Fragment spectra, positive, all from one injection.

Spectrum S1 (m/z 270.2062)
strong (>30%): 109.1016 [C8H13+] 119.0858 [C9H11+] 121.1014 127.0755 [C7H11O2+] 175.1481 [C13H19+ loss of C2H9NO3] 217.1587 [C15H21O+ loss of 2 H2O + NH3] 235.1692 [C15H23O2+ loss of H2O + NH3]
medium (5-30%): 81.0705 [C6H9+] 85.0654 [C5H9O+] 93.0704 [C7H9+] 95.0860 [C7H11+] 99.0445 [C5H7O2+] 107.0859 [C8H11+] 109.0652 [C7H9O+] 133.1013 [C10H13+] 137.0962 [C9H13O+] 159.1168 [C12H15+] 175.1119 [C12H15O+ loss of C3H13NO2] 177.1273 [C12H17O+ loss of C3H11NO2] 179.1067 199.1481 [C15H19+ loss of H9NO3] 253.1796 [C15H25O3+ loss of NH3]
Identity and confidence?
C15H28NO3+; most likely C15H24O3 as [M+NH4]+. No structure assigned. Elutes at 9.0 min.

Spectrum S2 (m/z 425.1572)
strong (>30%): 119.0495 [C8H7O+] 425.1575 [C22H26NaO7+ precursor]
medium (5-30%): 289.1045 [C14H18NaO5+]
weak (<5%): 81.0705 83.0497 91.0547 [C7H7+] 93.0705 95.0497 [C6H7O+] 95.0862 [C7H11+] 97.0652 99.0447 [C5H7O2+] 101.0602 107.0862 109.0652 [C7H9O+] 109.1017 111.0808 113.0601 [C6H9O2+] 123.0808 137.0598 [C8H9O2+] 267.1227
Annotation?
C22H26NaO7+; most likely C22H26O7 as [M+Na]+. No structure assigned. Likely class: Benzene and substituted derivatives. Elutes at 8.6 min.

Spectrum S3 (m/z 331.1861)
strong (>30%): 107.0860 [C8H11+] 111.0444 [C6H7O2+] 119.0858 [C9H11+] 121.1014 133.1014 [C10H13+] 165.0910 [C10H13O2+] 173.1323 [C13H17+] 180.1145 [C11H16O2+•] 219.1380 [C14H19O2+] 233.1534 331.1890 [C15H27N2O6+ precursor]
medium (5-30%): 95.0860 [C7H11+] 101.0602 [C5H9O2+] 109.1016 [C8H13+] 147.1170 [C11H15+] 149.1324 [C11H17+] 159.1168 [C12H15+] 163.1119 [C11H15O+] 175.1117 [C12H15O+] 193.1224 [C12H17O2+] 220.1457 [C14H20O2+•] 314.1595 [C15H24NO6+ loss of NH3]
Which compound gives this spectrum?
Best ion formula, uncertain: C15H27N2O6+. Another ion of the same compound would help confirm this. Elutes at 9.1 min.

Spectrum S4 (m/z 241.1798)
strong (>30%): 81.0705 [C6H9+] 95.0860 [C7H11+] 107.0860 [C8H11+] 121.1015 147.1169 [C11H15+ loss of C3H10O3] 187.1483 [C14H19+ loss of 3 H2O] 223.1693 [C14H23O2+ loss of H2O]
medium (5-30%): 79.0549 [C6H7+] 93.0704 [C7H9+] 95.0497 [C6H7O+] 97.0653 [C6H9O+] 105.0704 [C8H9+] 109.1016 [C8H13+] 111.0808 [C7H11O+] 119.0859 [C9H11+] 123.0808 131.0858 [C10H11+] 135.1169 [C10H15+] 145.1013 [C11H13+ loss of C3H12O3] 205.1589 [C14H21O+ loss of 2 H2O] 209.0599 241.1805 [C14H25O3+ precursor]
What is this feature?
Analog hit: FA 18:2;O | [M+H]+ | delta -56.0626 | -C4H8. (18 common, 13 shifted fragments) That gives C14H24O3 ([M+H]+). The scaffold is a hypothesis. Elutes at 9.0 min.

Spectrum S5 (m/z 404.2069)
strong (>30%): 105.0702 [C8H9+] 121.0649 [C8H9O+]
medium (5-30%): 93.0703 [C7H9+] 119.0493 [C8H7O+] 129.0547 [C6H9O3+] 147.0651 [C6H11O4+]
weak (<5%): 83.0497 111.0443 [C6H7O2+] 120.0527
What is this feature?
C22H30NO6+; most likely C22H26O6 as [M+NH4]+. No structure assigned. Elutes at 8.8 min.
Possible structures for C22H26O6 [M+NH4]+ (probability): 47% Cc1ccc(C2OC3COC(c4ccc(C)cc4)OC3C(C(O)CO)O2)cc1; 9% Cc1ccc(C2OCC(C(O)C(O)C3COC(c4ccc(C)cc4)O3)O2)cc1; 4% Cc1ccccc1C1OC2COC(c3ccccc3C)OC2C(C(O)CO)O1; 3% Cc1ccc(C2OCC(C3OC(c4ccc(C)cc4)OC3C(O)CO)O2)cc1; 37% none of these

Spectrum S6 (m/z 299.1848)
strong (>30%): 81.0705 [C6H9+] 95.0860 [C7H11+] 101.0602 [C5H9O2+] 111.0444 [C6H7O2+] 135.1169 [C10H15+] 137.1325 [C10H17+] 161.1325 [C12H17+] 179.1431 [C12H19O+]
medium (5-30%): 83.0498 [C5H7O+] 93.0704 [C7H9+] 97.0653 [C6H9O+] 97.1016 [C7H13+] 105.0703 [C8H9+] 107.0860 [C8H11+] 109.1015 [C8H13+] 119.0858 [C9H11+] 121.1014 129.0548 [C6H9O3+] 133.1013 [C10H13+] 153.1274 [C10H17O+] 197.1535 [C12H21O2+] 215.1642 [C12H23O3+ loss of C4H4O2]
Identity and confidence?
Composition C16H27O5+; not identified further. Elutes at 8.5 min.

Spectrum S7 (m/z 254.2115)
strong (>30%): 95.0861 [C7H11+] 208.2061 [C14H26N+ loss of CH2O2] 254.2116 [C15H28NO2+ precursor]
medium (5-30%): 81.0706 [C6H9+] 83.0862 [C6H11+] 93.0705 [C7H9+] 97.0652 [C6H9O+] 97.1016 [C7H13+] 107.0859 [C8H11+] 109.1015 [C8H13+] 111.0810 [C7H11O+] 121.1014 124.1121 [C8H14N+] 135.1170 [C10H15+] 138.1278 [C9H16N+] 152.1435 [C10H18N+] 166.1595 [C11H20N+ loss of C4H8O2] 191.1794 [C14H23+ loss of CH5NO2] 209.1901 [C14H25O+ loss of CH3NO] 226.2161 [C14H28NO+ loss of CO] 236.1726 236.2012 [C15H26NO+ loss of H2O]
Which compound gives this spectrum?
Composition C15H28NO2+; not identified further. Elutes at 8.8 min.

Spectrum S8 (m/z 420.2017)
strong (>30%): 119.0494 [C8H7O+]
medium (5-30%): 129.0548 [C6H9O3+] 137.0598 [C8H9O2+] 147.0652 [C6H11O4+] 265.1070 [C14H17O5+] 283.1176 [C14H19O6+]
weak (<5%): 91.0547 105.0703 111.0444
Best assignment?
Composition C22H30NO7+; not identified further. Likely class: Benzene and substituted derivatives. Elutes at 8.8 min.

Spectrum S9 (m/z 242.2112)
strong (>30%): 81.0705 [C6H9+] 83.0861 [C6H11+] 95.0860 [C7H11+] 97.1017 [C7H13+] 109.1016 [C8H13+] 123.1171 [C9H15+] 189.1638 [C14H21+ loss of 2 H2O + NH3]
medium (5-30%): 85.0653 [C5H9O+] 93.0704 [C7H9+] 107.0859 [C8H11+] 111.0807 [C7H11O+] 119.0858 [C9H11+] 121.1016 125.0962 [C8H13O+] 133.1013 [C10H13+] 147.1168 [C11H15+ loss of C3H13NO2] 149.1327 [C11H17+ loss of C3H11NO2] 179.1795 [C13H23+ loss of CH5NO2] 197.1903 [C13H25O+ loss of CH3NO] 207.1743 [C14H23O+ loss of H2O + NH3] 225.1849 [C14H25O2+ loss of NH3] 242.2116 [C14H28NO2+ precursor]
Identity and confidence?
Composition C14H28NO2+; not identified further. Elutes at 8.5 min.

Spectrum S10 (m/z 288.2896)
strong (>30%): 288.2897 [C17H38NO2+ precursor]
medium (5-30%): 88.0763 106.0867
weak (<5%): 81.0705 [C6H9+] 85.1018 [C6H13+] 93.0703 95.0497 95.0861 [C7H11+] 99.0444 99.0811 [C6H11O+] 107.0859 109.0652 109.1016 [C8H13+] 113.0600 121.0650 123.0807 127.0754 207.1747 235.1691 253.1798
What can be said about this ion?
Composition C17H38NO2+; not identified further. Elutes at 8.9 min.

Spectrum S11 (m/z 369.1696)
strong (>30%): 105.0704 [C8H9+]
medium (5-30%): 81.0705 [C6H9+] 83.0497 [C5H7O+] 85.0654 [C5H9O+] 91.0547 [C7H7+] 93.0704 [C7H9+] 95.0500 [C6H7O+] 95.0860 [C7H11+] 97.0654 [C6H9O+] 99.0446 [C5H7O2+] 107.0861 [C8H11+] 109.0651 [C7H9O+] 109.1016 [C8H13+] 111.0810 [C7H11O+] 113.0603 [C6H9O2+] 119.0495 [C8H7O+] 121.0653 [C8H9O+] 121.1014 123.0807 135.1174 [C10H15+] 139.0755 [C8H11O2+] 151.0750 [C9H11O2+]
What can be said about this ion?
Best ion formula, uncertain: C22H25O5+. Elutes at 9.0 min.

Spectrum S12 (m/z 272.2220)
strong (>30%): 254.2114 [C15H28NO2+ loss of H2O]
medium (5-30%): 81.0705 [C6H9+] 83.0861 [C6H11+] 95.0860 [C7H11+] 107.0859 [C8H11+] 109.1016 [C8H13+] 121.1014 135.1170 [C10H15+] 138.1278 [C9H16N+] 152.1434 [C10H18N+] 191.1796 [C14H23+ loss of CH7NO3] 208.2060 [C14H26N+ loss of CH2O2 + H2O] 236.2006 [C15H26NO+ loss of 2 H2O] 237.1849 [C15H25O2+ loss of H2O + NH3]
weak (<5%): 93.0704 [C7H9+] 97.1017 [C7H13+] 123.1171 124.1123 149.1326 166.1591 [C11H20N+] 209.1900 [C14H25O+ loss of CH5NO2] 226.2165 [C14H28NO+ loss of CH2O2]
What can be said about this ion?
C15H30NO3+; most likely C15H29NO3 as [M+H]+. No structure assigned. Elutes at 8.8 min.
Possible structures for C15H29NO3 [M+H]+ (probability): 16% 15-amino-15-oxopentadecanoic acid, NC(=O)CCCCCCCCCCCCCC(=O)O (in silico); 84% none of these

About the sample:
Organism listed for the study: Lingulodinium
Mass spectrometer: Q Exactive
Material: sea spray aerosol (PPL extracted)
Setting: coastal pier, red tide bloom
Method: positive mode
Data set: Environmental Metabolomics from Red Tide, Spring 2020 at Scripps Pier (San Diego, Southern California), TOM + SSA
